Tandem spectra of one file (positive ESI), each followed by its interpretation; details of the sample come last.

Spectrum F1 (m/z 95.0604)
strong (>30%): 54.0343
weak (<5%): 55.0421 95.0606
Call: Ion formula C5H7N2+; adduct and structure open. RT = 6.2 min Collision energy 53.
Annotated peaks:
95.0606 = C5H7N2+ precursor
54.0343 = C3H4N+ loss of C2H3N

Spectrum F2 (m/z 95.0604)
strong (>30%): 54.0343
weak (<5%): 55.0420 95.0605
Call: Ion formula C5H7N2+; adduct and structure open. May be an in-source fragment. RT = 6.6 min Collision energy 53.
Annotated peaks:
95.0605 = C5H7N2+ precursor
54.0343 = C3H4N+ loss of C2H3N

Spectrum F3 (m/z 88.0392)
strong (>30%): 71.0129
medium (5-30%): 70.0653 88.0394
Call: Ion formula C3H6NO2+; adduct and structure open. RT = 6.0 min Collision energy 53.
Annotated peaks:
88.0394 = C3H6NO2+ precursor
71.0129 = C3H3O2+ loss of NH3

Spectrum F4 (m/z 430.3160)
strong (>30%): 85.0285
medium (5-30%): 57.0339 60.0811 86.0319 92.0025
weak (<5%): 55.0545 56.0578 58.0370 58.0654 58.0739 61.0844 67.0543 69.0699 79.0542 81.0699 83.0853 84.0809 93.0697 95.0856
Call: Lipid: CAR 16:1;O2 (C23H43NO6, [M+H]+). RT = 6.3 min Collision energy 53.
Annotated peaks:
85.0285 = C4H5O2+
84.0809 = C5H10N+
81.0699 = C6H9+
67.0543 = C5H7+
60.0811 = C3H10N+
57.0339 = C3H5O+
55.0545 = C4H7+

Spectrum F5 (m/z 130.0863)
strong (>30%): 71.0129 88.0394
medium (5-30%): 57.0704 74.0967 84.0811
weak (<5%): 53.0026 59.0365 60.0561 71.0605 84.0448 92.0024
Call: Likely formula C6H11NO2 ([M+H]+, ion C6H12NO2+). RT = 5.8 min Collision energy 53.
Structure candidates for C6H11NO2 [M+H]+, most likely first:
CC(C)NC(=O)C=CO (in silico) 9%
3-propoxyprop-2-enamide, CCCOC=CC(N)=O 3%
3-hydroxy-N-propylprop-2-enamide, CCCNC(=O)C=CO 3%
other 85%
Annotated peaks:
88.0394 = C3H6NO2+ loss of C3H6
84.0811 = C5H10N+ loss of CH2O2
84.0448 = C4H6NO+ loss of C2H6O
74.0967 = C4H12N+ loss of C2O2
71.0129 = C3H3O2+ loss of C3H9N
57.0704 = C4H9+ loss of C2H3NO2

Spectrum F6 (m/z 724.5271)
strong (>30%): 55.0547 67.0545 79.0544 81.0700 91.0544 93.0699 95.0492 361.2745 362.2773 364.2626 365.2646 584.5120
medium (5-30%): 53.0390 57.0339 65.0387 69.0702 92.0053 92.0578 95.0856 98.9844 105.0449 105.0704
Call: Ion formula C41H75NO7P+; adduct and structure open. Class: Glycerophospholipids. RT = 6.6 min Collision energy 53.
Annotated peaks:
364.2626 = C18H39NO4P+
361.2745 = C23H37O3+
105.0704 = C8H9+
98.9844 = H4O4P+
95.0856 = C7H11+
95.0492 = C6H7O+
93.0699 = C7H9+
91.0544 = C7H7+
81.0700 = C6H9+
79.0544 = C6H7+
69.0702 = C5H9+
67.0545 = C5H7+
65.0387 = C5H5+
57.0339 = C3H5O+
55.0547 = C4H7+
53.0390 = C4H5+

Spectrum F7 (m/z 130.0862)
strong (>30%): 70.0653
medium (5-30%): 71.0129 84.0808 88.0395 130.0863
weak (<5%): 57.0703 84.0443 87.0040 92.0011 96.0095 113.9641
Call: Likely formula C6H11NO2 ([M+H]+, ion C6H12NO2+). RT = 6.7 min Collision energy 53.
Structure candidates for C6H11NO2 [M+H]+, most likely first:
3-iminohexanoic acid, CCCC(=N)CC(=O)O 5%
O=C(O)CC1CCCN1 5%
other 90%
Annotated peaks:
130.0863 = C6H12NO2+ precursor
88.0395 = C3H6NO2+ loss of C3H6
84.0808 = C5H10N+ loss of CH2O2
71.0129 = C3H3O2+ loss of C3H9N
70.0653 = C4H8N+ loss of C2H4O2

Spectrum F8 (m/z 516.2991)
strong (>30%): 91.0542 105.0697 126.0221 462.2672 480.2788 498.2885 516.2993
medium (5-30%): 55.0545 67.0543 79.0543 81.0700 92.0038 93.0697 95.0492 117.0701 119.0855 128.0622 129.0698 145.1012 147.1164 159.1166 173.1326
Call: Ion formula C26H46NO7S+; adduct and structure open. Class: Steroids and steroid derivatives. RT = 6.1 min Collision energy 53.
Annotated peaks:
516.2993 = C26H46NO7S+ precursor
498.2885 = C26H44NO6S+ loss of H2O
480.2788 = C26H42NO5S+ loss of 2 H2O
462.2672 = C26H40NO4S+ loss of 3 H2O
173.1326 = C13H17+
159.1166 = C12H15+
147.1164 = C11H15+
145.1012 = C11H13+
129.0698 = C10H9+
128.0622 = C10H8+•
126.0221 = C2H8NO3S+
119.0855 = C9H11+
117.0701 = C9H9+
105.0697 = C8H9+
95.0492 = C6H7O+
93.0697 = C7H9+
91.0542 = C7H7+
81.0700 = C6H9+
79.0543 = C6H7+
67.0543 = C5H7+
55.0545 = C4H7+

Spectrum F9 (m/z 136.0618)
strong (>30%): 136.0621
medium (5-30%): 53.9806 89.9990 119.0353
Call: Ion formula C5H6N5+; adduct and structure open. RT = 6.0 min Collision energy 53.
Annotated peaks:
136.0621 = C5H6N5+ precursor
119.0353 = C5H3N4+ loss of NH3

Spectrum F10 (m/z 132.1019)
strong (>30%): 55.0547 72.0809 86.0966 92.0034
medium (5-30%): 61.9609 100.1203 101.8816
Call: Likely formula C6H13NO2 ([M+H]+, ion C6H14NO2+). Class: Carboxylic acids and derivatives. RT = 6.6 min Collision energy 53.
Structure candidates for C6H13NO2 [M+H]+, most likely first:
Valine methyl ester, COC(=O)C(N)C(C)C 46%
beta-Homovaline, CC(C)C(N)CC(=O)O 4%
other 50%
Annotated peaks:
86.0966 = C5H12N+ loss of CH2O2
72.0809 = C4H10N+ loss of C2H4O2
55.0547 = C4H7+ loss of C2H7NO2

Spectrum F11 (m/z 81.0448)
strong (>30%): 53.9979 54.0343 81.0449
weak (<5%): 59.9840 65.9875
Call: Likely formula C4H4N2 ([M+H]+, ion C4H5N2+). RT = 5.7 min Collision energy 53.
Structure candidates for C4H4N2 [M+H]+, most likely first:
Pyrimidine, c1cncnc1 37%
Pyrazine, c1cnccn1 17%
Pyridazine, c1ccnnc1 8%
other 38%
Annotated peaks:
81.0449 = C4H5N2+ precursor
54.0343 = C3H4N+ loss of HCN

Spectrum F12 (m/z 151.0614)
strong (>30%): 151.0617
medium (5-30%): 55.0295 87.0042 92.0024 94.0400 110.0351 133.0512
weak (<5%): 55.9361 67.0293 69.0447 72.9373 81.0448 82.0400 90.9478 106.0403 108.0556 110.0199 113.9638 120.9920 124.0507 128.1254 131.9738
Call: Ion formula C6H7N4O+; adduct and structure open. Class: Imidazopyrimidines. RT = 6.3 min Collision energy 53.
Annotated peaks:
151.0617 = C6H7N4O+ precursor
133.0512 = C6H5N4+ loss of H2O
124.0507 = C5H6N3O+ loss of HCN
110.0351 = C4H4N3O+ loss of C2H3N
108.0556 = C5H6N3+ loss of HNCO
106.0403 = C5H4N3+ loss of CH3NO
94.0400 = C4H4N3+ loss of C2H3NO
82.0400 = C3H4N3+ loss of C3H3NO
81.0448 = C4H5N2+ loss of C2H2N2O
69.0447 = C3H5N2+ loss of C3H2N2O
67.0293 = C3H3N2+ loss of C3H4N2O
55.0295 = C2H3N2+ loss of C4H4N2O

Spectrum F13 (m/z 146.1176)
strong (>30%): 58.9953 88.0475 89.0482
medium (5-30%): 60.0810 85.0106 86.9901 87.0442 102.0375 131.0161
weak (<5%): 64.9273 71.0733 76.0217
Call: Ion formula C7H16NO2+; adduct and structure open. RT = 5.7 min Collision energy 53.
Structure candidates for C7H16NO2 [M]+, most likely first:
Acetylcholine, CC(=O)OCC[N+](C)(C)C 24%
2-formyloxypropyl(trimethyl)azanium, CC(C[N+](C)(C)C)OC=O 9%
Deoxycarnitine, C[N+](C)(C)CCCC(=O)O 5%
1-acetyloxyethyl(trimethyl)azanium, CC(=O)OC(C)[N+](C)(C)C 4%
3-formyloxypropyl(trimethyl)azanium, C[N+](C)(C)CCCOC=O 3%
other 55%
Annotated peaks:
87.0442 = C4H7O2+ loss of C3H9N
60.0810 = C3H10N+ loss of C4H6O2

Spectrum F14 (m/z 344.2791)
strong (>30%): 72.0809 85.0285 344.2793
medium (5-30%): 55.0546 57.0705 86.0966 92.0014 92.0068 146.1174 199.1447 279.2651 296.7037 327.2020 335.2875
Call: Ion formula C19H38NO4+; adduct and structure open. RT = 6.0 min Collision energy 53.
Annotated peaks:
344.2793 = C19H38NO4+ precursor
146.1174 = C7H16NO2+
86.0966 = C5H12N+
85.0285 = C4H5O2+
72.0809 = C4H10N+
57.0705 = C4H9+
55.0546 = C4H7+

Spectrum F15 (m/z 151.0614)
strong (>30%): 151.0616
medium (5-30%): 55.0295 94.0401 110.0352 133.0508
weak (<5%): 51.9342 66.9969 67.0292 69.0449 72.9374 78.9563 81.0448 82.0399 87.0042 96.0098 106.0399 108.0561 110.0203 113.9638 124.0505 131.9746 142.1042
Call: Ion formula C6H7N4O+; adduct and structure open. Class: Imidazopyrimidines. RT = 5.9 min Collision energy 53.
Annotated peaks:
151.0616 = C6H7N4O+ precursor
133.0508 = C6H5N4+ loss of H2O
124.0505 = C5H6N3O+ loss of HCN
110.0352 = C4H4N3O+ loss of C2H3N
108.0561 = C5H6N3+ loss of HNCO
106.0399 = C5H4N3+ loss of CH3NO
94.0401 = C4H4N3+ loss of C2H3NO
82.0399 = C3H4N3+ loss of C3H3NO
81.0448 = C4H5N2+ loss of C2H2N2O
69.0449 = C3H5N2+ loss of C3H2N2O
67.0292 = C3H3N2+ loss of C3H4N2O
55.0295 = C2H3N2+ loss of C4H4N2O

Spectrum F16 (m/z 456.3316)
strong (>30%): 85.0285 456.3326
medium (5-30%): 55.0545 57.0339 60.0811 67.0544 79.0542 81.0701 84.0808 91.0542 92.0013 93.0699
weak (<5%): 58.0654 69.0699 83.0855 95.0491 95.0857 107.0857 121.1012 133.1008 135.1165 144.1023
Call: CAR 18:2;O2, C25H45NO6, [M+H]+; acylcarnitine by its class-specific fragments. RT = 6.2 min Collision energy 53.
Annotated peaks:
456.3326 = C25H46NO6+ precursor
95.0857 = C7H11+
93.0699 = C7H9+
91.0542 = C7H7+
85.0285 = C4H5O2+
84.0808 = C5H10N+
81.0701 = C6H9+
79.0542 = C6H7+
69.0699 = C5H9+
67.0544 = C5H7+
60.0811 = C3H10N+
57.0339 = C3H5O+
55.0545 = C4H7+

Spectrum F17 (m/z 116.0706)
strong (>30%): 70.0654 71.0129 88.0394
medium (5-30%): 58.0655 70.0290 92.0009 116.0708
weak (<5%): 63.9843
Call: Likely formula C5H9NO2 ([M+H]+, ion C5H10NO2+). RT = 6.1 min Collision energy 53.
Annotated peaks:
116.0708 = C5H10NO2+ precursor
88.0394 = C3H6NO2+ loss of C2H4
71.0129 = C3H3O2+ loss of C2H7N
70.0654 = C4H8N+ loss of CH2O2
70.0290 = C3H4NO+ loss of C2H6O
58.0655 = C3H8N+ loss of C2H2O2

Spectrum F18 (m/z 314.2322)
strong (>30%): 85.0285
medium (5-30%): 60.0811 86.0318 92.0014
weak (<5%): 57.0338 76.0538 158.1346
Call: Ion formula C17H32NO4+; adduct and structure open. Class: Fatty Acyls. RT = 6.1 min Collision energy 53.
Annotated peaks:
85.0285 = C4H5O2+
60.0811 = C3H10N+
57.0338 = C3H5O+

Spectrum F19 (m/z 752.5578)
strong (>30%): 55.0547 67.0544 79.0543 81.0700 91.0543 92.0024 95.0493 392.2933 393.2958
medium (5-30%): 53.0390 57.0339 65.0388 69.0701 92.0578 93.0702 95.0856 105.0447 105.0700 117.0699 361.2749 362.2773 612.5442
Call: Ion formula C43H79NO7P+; adduct and structure open. Class: Glycerophospholipids. RT = 6.5 min Collision energy 53.
Annotated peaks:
392.2933 = C20H43NO4P+
361.2749 = C23H37O3+
117.0699 = C9H9+
105.0700 = C8H9+
95.0856 = C7H11+
95.0493 = C6H7O+
93.0702 = C7H9+
91.0543 = C7H7+
81.0700 = C6H9+
79.0543 = C6H7+
69.0701 = C5H9+
67.0544 = C5H7+
65.0388 = C5H5+
57.0339 = C3H5O+
55.0547 = C4H7+
53.0390 = C4H5+

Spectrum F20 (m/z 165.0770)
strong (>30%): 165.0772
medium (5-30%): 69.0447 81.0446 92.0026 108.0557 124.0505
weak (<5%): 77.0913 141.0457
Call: Ion formula C7H9N4O+; adduct and structure open. RT = 5.8 min Collision energy 53.
Annotated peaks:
165.0772 = C7H9N4O+ precursor
124.0505 = C5H6N3O+ loss of C2H3N
108.0557 = C5H6N3+ loss of C2H3NO
81.0446 = C4H5N2+ loss of C3H4N2O
69.0447 = C3H5N2+ loss of C4H4N2O

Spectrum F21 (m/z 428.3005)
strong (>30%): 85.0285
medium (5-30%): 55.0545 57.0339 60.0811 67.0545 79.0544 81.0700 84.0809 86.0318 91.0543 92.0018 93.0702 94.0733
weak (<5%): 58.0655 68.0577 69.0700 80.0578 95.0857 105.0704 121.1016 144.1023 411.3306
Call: Lipid: CAR 16:2;O2 (C23H41NO6, [M+H]+). RT = 6.4 min Collision energy 53.
Annotated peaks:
144.1023 = C7H14NO2+
93.0702 = C7H9+
91.0543 = C7H7+
85.0285 = C4H5O2+
84.0809 = C5H10N+
81.0700 = C6H9+
79.0544 = C6H7+
67.0545 = C5H7+
60.0811 = C3H10N+
58.0655 = C3H8N+
57.0339 = C3H5O+
55.0545 = C4H7+

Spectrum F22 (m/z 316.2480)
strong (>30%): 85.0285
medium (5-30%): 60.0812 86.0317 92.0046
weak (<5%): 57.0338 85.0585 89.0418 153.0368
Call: Ion formula C17H34NO4+; adduct and structure open. Class: Fatty Acyls. RT = 6.1 min Collision energy 53.
Annotated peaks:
85.0285 = C4H5O2+
60.0812 = C3H10N+
57.0338 = C3H5O+

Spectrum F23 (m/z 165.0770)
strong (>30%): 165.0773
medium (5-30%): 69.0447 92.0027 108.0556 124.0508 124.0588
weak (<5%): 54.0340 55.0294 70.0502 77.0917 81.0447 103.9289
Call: Ion formula C7H9N4O+; adduct and structure open. RT = 6.7 min Collision energy 53.
Annotated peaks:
165.0773 = C7H9N4O+ precursor
124.0508 = C5H6N3O+ loss of C2H3N
108.0556 = C5H6N3+ loss of C2H3NO
81.0447 = C4H5N2+ loss of C3H4N2O
69.0447 = C3H5N2+ loss of C4H4N2O
55.0294 = C2H3N2+
54.0340 = C3H4N+

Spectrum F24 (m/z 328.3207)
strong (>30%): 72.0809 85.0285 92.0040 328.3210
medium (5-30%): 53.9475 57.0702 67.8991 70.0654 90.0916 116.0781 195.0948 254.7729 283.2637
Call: Likely formula C20H41NO2 ([M+H]+, ion C20H42NO2+). Class: Fatty Acyls. RT = 5.9 min Collision energy 53.
Structure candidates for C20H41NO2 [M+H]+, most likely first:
2-(dimethylamino)ethyl hexadecanoate, CCCCCCCCCCCCCCCC(=O)OCCN(C)C 16%
1-(dimethylamino)ethyl hexadecanoate, CCCCCCCCCCCCCCCC(=O)OC(C)N(C)C 9%
other 75%
Annotated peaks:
328.3210 = C20H42NO2+ precursor
283.2637 = C18H35O2+ loss of C2H7N
90.0916 = C4H12NO+
85.0285 = C4H5O2+
72.0809 = C4H10N+
70.0654 = C4H8N+
57.0702 = C4H9+

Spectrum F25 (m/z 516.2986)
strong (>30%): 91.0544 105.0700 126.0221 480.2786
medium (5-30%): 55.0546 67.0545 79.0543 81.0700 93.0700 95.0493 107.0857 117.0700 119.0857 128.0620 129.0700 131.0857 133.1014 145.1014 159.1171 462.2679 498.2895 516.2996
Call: Ion formula C26H46NO7S+; adduct and structure open. Class: Steroids and steroid derivatives. RT = 6.4 min Collision energy 53.
Annotated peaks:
516.2996 = C26H46NO7S+ precursor
498.2895 = C26H44NO6S+ loss of H2O
480.2786 = C26H42NO5S+ loss of 2 H2O
462.2679 = C26H40NO4S+ loss of 3 H2O
159.1171 = C12H15+
145.1014 = C11H13+
133.1014 = C10H13+
131.0857 = C10H11+
129.0700 = C10H9+
128.0620 = C10H8+•
126.0221 = C2H8NO3S+
119.0857 = C9H11+
117.0700 = C9H9+
107.0857 = C8H11+
105.0700 = C8H9+
95.0493 = C6H7O+
93.0700 = C7H9+
91.0544 = C7H7+
81.0700 = C6H9+
79.0543 = C6H7+
67.0545 = C5H7+
55.0546 = C4H7+

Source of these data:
Organism or sample type: Mus musculus
Instrument: Thermo Q Exactive Orbitrap
Study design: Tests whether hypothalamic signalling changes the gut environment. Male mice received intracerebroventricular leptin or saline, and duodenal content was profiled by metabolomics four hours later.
This injection: dose: 3 µg per mouse; material: duodenum intestinal content; treatment: intracerebroventricular leptin; time: 4 h after injection; treatment group: Leptin
Data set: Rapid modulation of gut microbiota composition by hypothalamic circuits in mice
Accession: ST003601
